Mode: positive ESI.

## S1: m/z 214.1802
79.055:52[C6H7+] 81.070:377[C6H9+] 83.086:29[C6H11+] 84.081:27[C5H10N+] 91.054:114[C7H7+] 93.070:56[C7H9+] 95.086:134[C7H11+] 97.065:40[C6H9O+] 99.081:45[C6H11O+] 105.070:154[C8H9+] 107.086:55[C8H11+] 119.086:170[C9H11+ (loss of C3H13NO2)] 121.101:103[C9H13+ (loss of C3H11NO2)] 123.117:90[C9H15+ (loss of C3H9NO2)] 137.133:33[C10H17+ (loss of C2H7NO2)] 147.117:329[C11H15+ (loss of CH9NO2)] 162.128:32[C11H16N+ (loss of CH8O2)] 164.144:70[C11H18N+ (loss of CH6O2)] 165.128:145[C11H17O+ (loss of CH7NO)] 182.154:255[C11H20NO+ (loss of CH4O)] 197.154:149[C12H21O2+ (loss of NH3)] 214.180:999[C12H24NO2+ (precursor)]
Annotation: Composition C12H24NO2+; not identified further. (p = 1.00). Elutes at 7.8 min.

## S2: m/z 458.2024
89.060:67[C4H9O2+] 111.044:50[C6H7O2+] 149.024:327[C8H5O3+] 155.070:234[C8H11O3+] 187.097:999[C9H15O4+] 193.050:66[C10H9O4+] 281.102:20
Annotation: C21H32NO10+; most likely C21H28O10 as [M+NH4]+. No structure assigned. Likely class: Carboxylic acids and derivatives. (p = 0.99). Elutes at 7.8 min.

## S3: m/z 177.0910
85.029:65[C4H5O2+ (loss of C7H8)] 91.054:73[C7H7+ (loss of C4H6O2)] 105.034:158[C7H5O+ (loss of C4H8O)] 115.054:24 117.070:999[C9H9+ (loss of C2H4O2)] 131.086:26 135.080:69[C9H11O+ (loss of C2H2O)] 145.065:323[C10H9O+ (loss of CH4O)] 159.081:25 177.091:266[C11H13O2+ (precursor)]
Annotation: Composition C11H13O2+; not identified further. (p = 1.00). Elutes at 7.8 min.

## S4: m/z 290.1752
98.097:376[C6H12N+] 117.070:90[C9H9+] 126.091:999[C7H12NO+] 145.065:376[C10H9O+] 177.091:392[C11H13O2+] 255.160:26 290.177:41[C17H24NO3+ (precursor)]
Annotation: Composition C17H24NO3+; not identified further. (p = 0.99). Elutes at 7.9 min.

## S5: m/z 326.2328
93.070:53[C7H9+] 95.086:55[C7H11+] 107.086:73[C8H11+] 109.101:177[C8H13+] 119.086:53[C9H11+] 137.096:52[C9H13O+] 147.117:56[C11H15+] 154.123:999[C9H16NO+] 157.065:85[C11H9O+] 171.117:54[C13H15+] 172.133:652[C9H18NO2+] 187.112:61 193.026:211 205.123:79 231.138:63[C15H19O2+ (loss of C3H13NO2)] 245.154:77[C16H21O2+ (loss of C2H11NO2)] 249.149:54[C15H21O3+ (loss of C3H11NO)] 263.165:94[C16H23O3+ (loss of C2H9NO)] 273.184:476[C18H25O2+ (loss of 2 H2O + NH3)] 291.160:159 291.196:435[C18H27O3+ (loss of H2O + NH3)] 309.171:105
Annotation: Composition C18H32NO4+; not identified further. (p = 1.00). Elutes at 7.9 min.

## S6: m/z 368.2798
121.101:99[C9H13+] 123.081:100[C8H11O+] 133.102:103[C10H13+] 173.134:94[C13H17+] 199.133:999[C11H19O3+] 209.117:387[C12H17O3+] 227.144:98 255.139:114 269.154:96 269.190:114[C19H25O+ (loss of C2H13NO3)] 287.163:124 287.199:168 305.174:259 305.212:376[C19H29O3+ (loss of C2H9NO)] 315.160:119 315.195:97 319.155:132 333.170:259 333.207:124 351.143:116 351.180:233 368.284:200[C21H38NO4+ (precursor)]
Annotation: Composition C21H38NO4+; not identified further. (p = 0.98). Elutes at 7.9 min.

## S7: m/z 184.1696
81.070:21 83.086:72[C6H11+] 85.065:26 93.070:28 94.073:36 96.081:40[C6H10N+ (loss of C5H12O)] 98.096:44[C6H12N+ (loss of C5H10O)] 102.091:999[C5H12NO+ (loss of C6H10)] 113.107:173 124.120:31 126.099:30 134.104:42 139.123:38 141.139:48 184.169:916[C11H22NO+ (precursor)]
Annotation: C11H22NO+; most likely C11H21NO as [M+H]+. No structure assigned. (p = 0.91). Elutes at 7.9 min.

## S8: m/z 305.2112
91.054:197[C7H7+] 93.070:198[C7H9+] 105.070:185[C8H9+] 107.086:234[C8H11+] 119.086:174[C9H11+] 120.057:207[C8H8O+•] 121.065:192[C8H9O+] 121.101:174[C9H13+] 123.044:183[C7H7O2+] 131.086:999[C10H11+] 135.081:427[C9H11O+] 149.097:292[C10H13O+] 159.081:394[C11H11O+] 177.091:360[C11H13O2+] 178.099:641[C11H14O2+•] 185.132:156[C14H17+] 209.117:476[C12H17O3+ (loss of C7H12)] 227.180:171[C17H23+ (loss of C2H6O3)] 269.190:202[C19H25O+ (loss of 2 H2O)] 287.164:380 287.200:382[C19H27O2+ (loss of H2O)] 305.211:205[C19H29O3+ (precursor)]
Annotation: Composition C19H29O3+; not identified further. (p = 1.00). Elutes at 7.9 min.

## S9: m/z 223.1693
81.070:61[C6H9+] 95.049:145[C6H7O+] 95.086:59[C7H11+] 99.044:999[C5H7O2+] 105.070:60[C8H9+] 107.086:129[C8H11+] 109.065:62[C7H9O+] 109.101:64[C8H13+] 119.086:75[C9H11+] 121.101:73[C9H13+] 123.080:59[C8H11O+] 123.117:58[C9H15+] 145.101:107[C11H13+ (loss of C3H10O2)] 147.117:109[C11H15+ (loss of C3H8O2)] 163.058:79 163.112:65[C11H15O+ (loss of C3H8O)] 163.148:125[C12H19+ (loss of C2H4O2)] 177.073:141 187.148:55[C14H19+ (loss of 2 H2O)] 190.081:58 205.159:128[C14H21O+ (loss of H2O)] 223.168:105[C14H23O2+ (precursor)]
Annotation: Composition C14H23O2+; not identified further. (p = 1.00). Elutes at 7.9 min.

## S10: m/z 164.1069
91.054:25 93.070:101[C7H9+ (loss of C3H5NO)] 105.034:33[C7H5O+ (loss of C3H9N)] 106.037:95 109.065:35[C7H9O+ (loss of C3H5N)] 119.049:745[C8H7O+ (loss of C2H7N)] 164.107:999[C10H14NO+ (precursor)]
Annotation: Composition C10H14NO+; not identified further. Likely class: Benzene and substituted derivatives. (p = 1.00). Elutes at 7.9 min.

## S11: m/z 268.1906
79.054:22 91.054:31 93.070:20 95.086:27 96.081:329[C6H10N+] 98.096:80[C6H12N+] 109.101:85[C8H13+] 114.091:158[C6H12NO+] 119.086:86[C9H11+] 126.091:106[C7H12NO+] 137.096:739[C9H13O+] 152.107:27 222.185:27 232.170:31 250.180:999[C15H24NO2+ (loss of H2O)] 268.189:83[C15H26NO3+ (precursor)]
Annotation: Composition C15H26NO3+; not identified further. (p = 1.00). Elutes at 8.0 min.
Possible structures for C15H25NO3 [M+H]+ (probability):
- 28% 2-[1-[(2-oxoazepan-1-yl)methyl]cyclohexyl]acetic acid, O=C(O)CC1(CN2CCCCCC2=O)CCCCC1
- 72% not listed

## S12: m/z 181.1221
79.054:11[C6H7+] 81.070:41[C6H9+] 93.070:39[C7H9+ (loss of C4H8O2)] 95.049:10[C6H7O+ (loss of C5H10O)] 95.086:54[C7H11+ (loss of C4H6O2)] 105.070:11[C8H9+ (loss of C3H8O2)] 107.086:128[C8H11+ (loss of C3H6O2)] 109.101:9[C8H13+ (loss of C3H4O2)] 119.086:12[C9H11+ (loss of C2H6O2)] 121.065:10[C8H9O+ (loss of C3H8O)] 121.101:73[C9H13+ (loss of C2H4O2)] 123.080:114[C8H11O+ (loss of C3H6O)] 125.060:13[C7H9O2+ (loss of C4H8)] 135.117:196[C10H15+ (loss of CH2O2)] 137.133:10[C10H17+ (loss of CO2)] 139.039:9 139.075:36[C8H11O2+ (loss of C3H6)] 145.101:55[C11H13+ (loss of 2 H2O)] 149.096:109[C10H13O+ (loss of CH4O)] 153.127:13[C10H17O+ (loss of CO)] 163.112:168[C11H15O+ (loss of H2O)] 181.122:999[C11H17O2+ (precursor)]
Annotation: Composition C11H17O2+; not identified further. Likely class: Benzofurans. (p = 1.00). Elutes at 8.0 min.

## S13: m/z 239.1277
95.049:61[C6H7O+] 105.034:999[C7H5O+] 105.070:54[C8H9+] 107.086:47[C8H11+] 109.101:49[C8H13+] 119.086:79[C9H11+] 121.101:51[C9H13+] 123.081:38 133.101:75[C10H13+] 135.081:47[C9H11O+] 135.117:65[C10H15+] 139.075:65[C8H11O2+] 161.096:38 161.133:143[C12H17+ (loss of CH2O4)] 163.076:960[C10H11O2+ (loss of C3H8O2)] 163.112:55[C11H15O+ (loss of C2H4O3)] 175.148:78 179.143:83 193.159:57 203.143:159 221.154:618 239.127:37[C13H19O4+ (precursor)]
Annotation: C13H19O4+; most likely C13H18O4 as [M+H]+. No structure assigned. Likely class: Benzene and substituted derivatives. (p = 0.93). Elutes at 8.1 min.

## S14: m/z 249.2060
81.070:85[C6H9+] 97.065:43[C6H9O+] 99.080:117[C6H11O+] 101.096:290[C6H13O+] 107.086:56[C8H11+] 111.044:90 115.075:147[C6H11O2+] 115.112:218[C7H15O+] 117.091:999[C6H13O2+] 119.085:40[C9H11+] 143.071:59 155.071:61 161.132:41[C12H17+ (loss of CH12O4)] 173.096:81 173.154:305[C10H21O2+ (loss of C3H8O2)] 175.133:92[C9H19O3+ (loss of C4H10O)] 189.091:41 189.127:54 203.143:54 217.106:54 231.138:103 249.205:66[C13H29O4+ (precursor)]
Annotation: C13H29O4+; most likely C13H28O4 as [M+H]+. No structure assigned. Likely class: Organooxygen compounds. (p = 0.90). Elutes at 8.1 min.

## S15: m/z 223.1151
81.070:82[C6H9+] 93.070:99[C7H9+] 95.086:174[C7H11+] 107.086:135[C8H11+] 119.086:98[C9H11+] 135.117:75[C10H15+ (loss of C3H4OS)] 137.096:123[C9H13O+ (loss of C4H6S)] 145.101:147[C11H13+ (loss of C2H6OS)] 147.117:94[C11H15+ (loss of C2H4OS)] 149.024:194 151.058:145[C9H11S+ (loss of C4H8O)] 157.102:80[C12H13+ (loss of CH6OS)] 163.058:999[C10H11S+ (loss of C3H8O)] 163.112:95[C11H15O+ (loss of C2H4S)] 163.148:105[C12H19+ (loss of COS)] 172.125:413[C13H16+•] 176.066:122[C11H12S+•] 177.073:617[C11H13S+ (loss of C2H6O)] 187.148:78 205.105:184[C13H17S+ (loss of H2O)] 205.159:211 223.115:905[C13H19OS+ (precursor)]
Annotation: Composition C13H19OS+; not identified further. (p = 0.97). Elutes at 8.1 min.

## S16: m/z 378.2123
83.049:72[C5H7O+] 97.065:55[C6H9O+] 101.060:119[C5H9O2+] 111.044:562[C6H7O2+] 115.076:208[C6H11O2+] 129.055:389[C6H9O3+] 143.070:685[C7H11O3+] 147.065:88[C6H11O4+] 161.081:718[C7H13O4+] 183.102:142[C10H15O3+] 192.139:32 201.112:359[C10H17O4+] 215.128:999[C11H19O4+] 233.138:31 361.187:47[C17H29O8+ (loss of NH3)]
Annotation: C17H32NO8+; most likely C17H28O8 as [M+NH4]+. No structure assigned. Likely class: Carboxylic acids and derivatives. (p = 1.00). Elutes at 8.1 min.
Possible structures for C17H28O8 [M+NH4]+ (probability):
- 7% COC(=O)CCCCC(=O)OCCCCOC(=O)CCCCC(=O)O (in silico)
- 4% O=C(O)CCCCCC(=O)OCCCCOC(=O)CCCCC(=O)O (in silico)
- 89% not listed

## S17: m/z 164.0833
91.054:25 93.070:42[C7H9+ (loss of C3H3O2)] 103.054:64[C8H7+ (loss of C2H5O2)] 104.062:386[C8H8+•] 105.070:23 106.037:24 121.065:245[C8H9O+ (loss of C2H3O)] 131.049:393[C9H7O+ (loss of CH5O)] 132.057:238[C9H8O+•] 133.065:264[C9H9O+ (loss of CH3O)] 147.081:66[C10H11O+ (loss of HO)] 149.060:999[C9H9O2+ (loss of CH3)] 164.083:563[C10H12O2+ (precursor)]
Annotation: Formula only (level 4): ion C10H12O2+; adduct uncertain. Elutes at 8.1 min.

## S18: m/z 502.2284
83.049:35 111.044:115[C6H7O2+] 115.075:79[C6H11O2+] 129.055:33 143.070:44[C7H11O3+] 149.023:98[C8H5O3+] 155.070:345[C8H11O3+] 161.082:31 163.039:30 187.097:465[C9H15O4+] 193.050:180[C10H9O4+] 207.066:57[C11H11O4+] 237.076:151[C12H13O5+] 255.087:70[C12H15O6+] 281.102:999[C14H17O6+] 409.148:49[C20H25O9+ (loss of C3H11NO2)] 423.167:45[C21H27O9+ (loss of C2H9NO2)] 453.176:383[C22H29O10+ (loss of CH7NO)]
Annotation: C23H36NO11+; most likely C23H32O11 as [M+NH4]+. No structure assigned. Likely class: Carboxylic acids and derivatives. (p = 0.91). Elutes at 8.1 min.

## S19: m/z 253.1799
81.070:370[C6H9+] 85.065:912[C5H9O+] 93.070:263[C7H9+] 95.086:439[C7H11+] 105.070:431[C8H9+] 107.086:876[C8H11+] 113.060:321[C6H9O2+] 119.086:527[C9H11+] 121.101:398[C9H13+] 133.101:417[C10H13+] 143.086:334 147.117:332[C11H15+] 157.101:442[C12H13+ (loss of C3H12O3)] 159.117:999[C12H15+ (loss of C3H10O3)] 161.133:253[C12H17+ (loss of C3H8O3)] 173.133:586[C13H17+ (loss of C2H8O3)] 177.128:240[C12H17O+ (loss of C3H8O2)] 191.143:266[C13H19O+ (loss of C2H6O2)] 199.148:673[C15H19+ (loss of 3 H2O)] 209.154:434[C13H21O2+ (loss of C2H4O)] 217.159:666[C15H21O+ (loss of 2 H2O)] 235.170:659[C15H23O2+ (loss of H2O)]
Annotation: Composition C15H25O3+; not identified further. (p = 1.00). Elutes at 8.2 min.

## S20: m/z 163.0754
89.060:22 95.049:33 103.054:89[C8H7+ (loss of C2H4O2)] 105.034:999[C7H5O+ (loss of C3H6O)] 131.049:233[C9H7O+ (loss of CH4O)] 163.076:313[C10H11O2+ (precursor)]
Annotation: Composition C10H11O2+; not identified further. (p = 1.00). Elutes at 8.2 min.

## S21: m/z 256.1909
81.070:43[C6H9+] 93.070:37 95.085:40[C7H11+] 105.033:69[C7H5O+] 107.086:41[C8H11+] 133.101:45[C10H13+] 161.133:49[C12H17+ (loss of C2H9NO3)] 163.076:178 164.107:64 175.149:61[C13H19+ (loss of CH7NO3)] 183.066:58 184.112:39 185.120:53 193.158:48[C13H21O+ (loss of CH5NO2)] 196.084:38 203.143:59[C14H19O+ (loss of 2 H2O + NH3)] 206.154:306[C13H20NO+ (loss of CH6O2)] 221.154:142[C14H21O2+ (loss of H2O + NH3)] 224.165:999[C13H22NO2+ (loss of CH4O)] 238.180:154[C14H24NO2+ (loss of H2O)] 239.128:39 239.165:69[C14H23O3+ (loss of NH3)]
Annotation: Composition C14H26NO3+; not identified further. (p = 1.00). Elutes at 8.2 min.

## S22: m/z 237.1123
75.044:66[C3H7O2+] 79.055:29 81.070:30 87.081:42[C5H11O+] 93.070:33 95.049:39 97.065:532[C6H9O+] 105.034:509[C7H5O+] 107.086:31 109.065:55[C7H9O+] 115.076:999[C6H11O2+] 119.049:167[C8H7O+] 133.101:40[C10H13+] 149.024:67[C8H5O3+ (loss of C5H12O)] 159.117:37 163.076:373[C10H11O2+ (loss of C3H6O2)] 173.133:28 177.128:43 191.143:30 192.138:523 195.081:45 219.138:69
Annotation: C13H17O4+; most likely C13H16O4 as [M+H]+. No structure assigned. Likely class: Benzene and substituted derivatives. (p = 0.98). Elutes at 8.2 min.

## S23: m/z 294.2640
93.070:21 95.085:21 97.101:57[C7H13+] 101.096:40[C6H13O+] 107.086:23 109.101:20 115.112:736[C7H15O+] 117.091:305[C6H13O2+] 157.050:28 165.091:90 171.138:121 173.154:983 231.138:27 231.196:22 249.206:999[C13H29O4+ (loss of C2H7N)] 259.132:41 277.092:21 277.144:103 294.265:49[C15H36NO4+ (precursor)]
Annotation: C15H36NO4+; most likely C15H32O4 as [M+NH4]+. No structure assigned. (p = 0.90). Elutes at 8.2 min.
Possible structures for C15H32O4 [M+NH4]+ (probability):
- 11% 1-[2-[2-(2-ethoxypropoxy)propoxy]propoxy]butane, CCCCOCC(C)OCC(C)OCC(C)OCC
- 89% not listed

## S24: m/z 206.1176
93.947:16 100.076:102[C5H10NO+] 105.070:40[C8H9+] 107.087:17 132.089:26 133.029:88[C8H5O2+ (loss of C4H11N)] 134.060:154[C8H8NO+ (loss of C4H8O)] 135.044:66[C8H7O2+ (loss of C4H9N)] 135.080:62[C9H11O+ (loss of C3H5NO)] 148.121:27 150.091:16[C9H12NO+ (loss of C3H4O)] 162.091:135[C10H12NO+ (loss of C2H4O)] 188.115:26 206.118:999[C12H16NO2+ (precursor)]
Annotation: Composition C12H16NO2+; not identified further. (p = 1.00). Elutes at 8.2 min.

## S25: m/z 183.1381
81.070:46[C6H9+] 91.054:73[C7H7+ (loss of C4H12O2)] 93.070:999[C7H9+ (loss of C4H10O2)] 95.049:26 95.086:29 105.070:84[C8H9+ (loss of C3H10O2)] 107.086:58[C8H11+ (loss of C3H8O2)] 109.101:29 113.964:64 123.117:68[C9H15+ (loss of C2H4O2)] 125.096:740[C8H13O+ (loss of C3H6O)] 133.101:575[C10H13+ (loss of CH6O2)] 151.112:226[C10H15O+ (loss of CH4O)] 165.128:30 183.138:40[C11H19O2+ (precursor)]
Annotation: Composition C11H19O2+; not identified further. (p = 1.00). Elutes at 8.3 min.

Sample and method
Source given for the study: environmental samples
MS platform: Q Exactive
Setting: coral reef
Material: reef water dissolved organic matter
Project: Moorea2021 Diel PearlJam Recharge
Keywords: Coral reefs, DOM
